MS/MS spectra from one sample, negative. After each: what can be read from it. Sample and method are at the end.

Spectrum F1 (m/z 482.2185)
[124.0169, 84] [192.0794, 495](C11H12O3-•) [193.0871, 331](C11H13O3-) [202.0788, 148] [220.0617, 449](C11H10NO4-) [413.1487, 1000](C22H23NO7-•) [482.2195, 883](C27H32NO7- (precursor))
What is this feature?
C27H32NO7-; most likely C27H33NO7 as [M-H]-. No structure assigned.

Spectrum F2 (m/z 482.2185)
[123.0088, 116] [193.0870, 835](C11H13O3-) [202.0788, 185] [219.0535, 73] [220.0615, 87](C11H10NO4-) [324.0461, 107] [325.0497, 221] [357.0393, 86] [413.1481, 313](C22H23NO7-•) [482.2188, 1000](C27H32NO7- (precursor))
Which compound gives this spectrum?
Tentative composition C27H32NO7-.

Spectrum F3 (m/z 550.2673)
[61.9884, 53] [172.0404, 42](C10H6NO2-) [179.1189, 65](C10H15N2O-) [202.0788, 23] [214.1562, 28](C10H20N3O2-) [240.1353, 30](C11H18N3O3-) [253.1669, 45](C12H21N4O2-) [271.1778, 51](C12H23N4O3-) [297.1569, 21](C13H21N4O4-) [352.1297, 25](C19H18N3O4-) [377.2193, 80](C19H29N4O4-) [419.2300, 30](C21H31N4O5-) [444.2258, 30](C22H30N5O5-) [550.2679, 1000](C29H36N5O6- (precursor))
What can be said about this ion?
Composition C29H36N5O6-; not identified further.
